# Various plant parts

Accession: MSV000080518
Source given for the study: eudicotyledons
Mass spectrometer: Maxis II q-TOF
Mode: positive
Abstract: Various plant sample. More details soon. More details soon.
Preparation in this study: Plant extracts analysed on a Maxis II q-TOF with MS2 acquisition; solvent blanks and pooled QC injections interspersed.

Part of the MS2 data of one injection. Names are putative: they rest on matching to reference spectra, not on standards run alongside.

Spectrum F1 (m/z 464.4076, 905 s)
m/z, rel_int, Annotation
95.0857, 0.09, C7H11+
157.1042, 0.06, 
159.1168, 0.04, 
169.0890, 0.13, 
181.0851, 0.06, C10H13O3+
271.2079, 0.04, 
383.3719, 0.06, 
393.3540, 0.32, C29H45+ (H9NO3 lost)
394.3615, 0.13, 
397.3486, 0.16, C28H45O+ (CH9NO2 lost)
411.3678, 1.00, 
412.3734, 0.89, C25H50NO3+ (C4H4 lost)
413.3789, 0.21, 
429.3771, 0.49, 
430.3817, 0.09, 
445.3741, 0.05, 
447.3878, 0.44, 
448.3928, 0.08, 
The ion is C29H54NO3+.

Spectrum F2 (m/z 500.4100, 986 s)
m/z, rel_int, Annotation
97.1024, 0.07, C7H13+
109.1027, 0.07, C8H13+
123.1201, 0.08, 
149.1350, 0.05, 
177.1690, 0.07, 
189.1692, 0.06, 
191.1814, 0.14, 
201.1680, 0.07, 
205.1980, 0.09, 
217.1998, 0.05, 
229.2002, 0.09, 
289.2183, 0.10, C19H29O2+
301.2196, 0.07, 
305.2948, 0.06, 
323.2975, 0.08, C21H39O2+ (C11H15NO lost)
405.3615, 0.21, 
423.3693, 1.00, 
424.3740, 0.17, 
431.4287, 0.06, 
465.3853, 0.06, 
483.3904, 0.22, 
484.3899, 0.06, 
The ion is C32H54NO3+.

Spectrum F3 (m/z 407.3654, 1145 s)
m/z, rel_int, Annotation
95.0853, 0.10, C7H11+
109.1019, 0.30, C8H13+
121.1011, 0.11, 
123.1173, 0.15, 
135.1161, 0.11, 
147.1271, 0.14, 
161.1344, 0.17, 
163.1497, 0.08, 
177.1640, 0.10, C13H21+
189.1657, 0.13, 
191.1803, 0.18, C14H23+
201.1643, 0.06, C15H21+
203.1819, 0.20, 
205.1960, 0.09, C15H25+
215.1818, 0.09, 
217.1980, 0.15, 
229.1953, 0.39, C17H25+ (C13H22 lost)
241.2003, 0.16, 
255.2164, 0.14, 
283.2414, 0.07, C21H31+ (C9H16 lost)
325.2927, 0.15, 
407.3715, 1.00, 
The ion is C30H47+.
Candidates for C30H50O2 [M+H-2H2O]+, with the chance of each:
- Betulin, C=C(C)C1CCC2(CO)CCC3(C)C(CCC4C5(C)CCC(O)C(C)(C)C5CCC43C)C12 0.13
- other 0.87

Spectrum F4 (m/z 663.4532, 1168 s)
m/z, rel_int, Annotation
439.2040, 0.04, C26H32O4P+
495.2667, 0.23, C30H40O4P+ (C12H24 lost)
496.2678, 0.05, 
551.3270, 0.50, C34H48O4P+ (C8H16 lost)
552.3275, 0.12, 
607.3913, 0.85, C38H56O4P+ (C4H8 lost)
608.3912, 0.17, 
663.4518, 1.00, C42H64O4P+ precursor
Tentative: Tris(2,4-di-tert-butylphenyl)phosphate (C42H63O4P, [M+H]+), CC(C)(C)c1ccc(OP(=O)(Oc2ccc(C(C)(C)C)cc2C(C)(C)C)Oc2ccc(C(C)(C)C)cc2C(C)(C)C)c(C(C)(C)C)c1, or a close isomer.

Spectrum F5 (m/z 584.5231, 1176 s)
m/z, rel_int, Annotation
311.2563, 1.00, C19H35O3+
312.2606, 0.17, 
313.2733, 0.94, C19H37O3+
313.3149, 0.06, 
314.2735, 0.12, 
423.3979, 0.06, 
549.4866, 0.48, C35H65O4+ (H2O + NH3 lost)
550.4893, 0.10, 
Head-group and chain ions give diacylglycerol: DG 16:0_16:1, C35H66O5, [M+NH4]+.

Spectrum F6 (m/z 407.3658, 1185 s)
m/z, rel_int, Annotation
95.0855, 0.16, C7H11+
109.1009, 0.51, C8H13+
121.1004, 0.09, 
123.1165, 0.19, 
135.1149, 0.06, 
137.1320, 0.08, C10H17+
147.1158, 0.10, 
149.1300, 0.13, 
161.1319, 0.07, 
175.1445, 0.06, 
189.1628, 0.11, C14H21+
191.1765, 0.12, 
201.1629, 0.14, C15H21+
203.1793, 0.16, C15H23+
205.1953, 0.08, C15H25+
215.1786, 0.12, C16H23+ (C14H24 lost)
217.1944, 0.10, C16H25+ (C14H22 lost)
229.1948, 0.36, C17H25+ (C13H22 lost)
241.1952, 0.28, C18H25+ (C12H22 lost)
255.2085, 0.18, C19H27+ (C11H20 lost)
325.2894, 0.10, C24H37+ (C6H10 lost)
407.3670, 1.00, C30H47+ precursor
The ion is C30H47+.
Candidates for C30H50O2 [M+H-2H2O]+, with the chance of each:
- Betulin, C=C(C)C1CCC2(CO)CCC3(C)C(CCC4C5(C)CCC(O)C(C)(C)C5CCC43C)C12 0.13
- other 0.87

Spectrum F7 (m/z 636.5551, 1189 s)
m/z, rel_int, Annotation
95.0849, 0.04, C7H11+
109.1003, 0.04, C8H13+
261.2222, 0.04, C18H29O+
263.2356, 0.07, C18H31O+
265.2543, 0.04, C18H33O+
335.2582, 0.05, C21H35O3+
337.2745, 0.90, C21H37O3+
338.2774, 0.11, 
339.2897, 1.00, C21H39O3+
340.2932, 0.09, 
341.3051, 0.12, C21H41O3+
601.5187, 0.53, C39H69O4+ (H2O + NH3 lost)
602.5212, 0.10, 
619.5293, 0.08, C39H71O5+ (NH3 lost)
[M+NH4]+ of DG 18:1_18:2, C39H70O5 (rule-based lipid annotation). Double-bond positions are not determined.

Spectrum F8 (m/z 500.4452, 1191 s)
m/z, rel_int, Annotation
95.0842, 0.05, C7H11+
109.0996, 0.05, C8H13+
149.1333, 0.08, 
191.1792, 0.14, C14H23+
203.1781, 0.09, C15H23+
205.1950, 0.28, C15H25+
217.1952, 0.13, C16H25+
219.2113, 0.07, C16H27+
229.1964, 0.05, C17H25+
231.2099, 0.08, C17H27+
299.2735, 0.13, C22H35+
339.3058, 0.07, C25H39+ (C8H19NO2 lost)
423.3983, 1.00, C31H51+ (C2H7NO2 lost)
424.4016, 0.19, 
C33H58NO2+; most likely C33H54O2 as [M+NH4]+. No structure assigned.
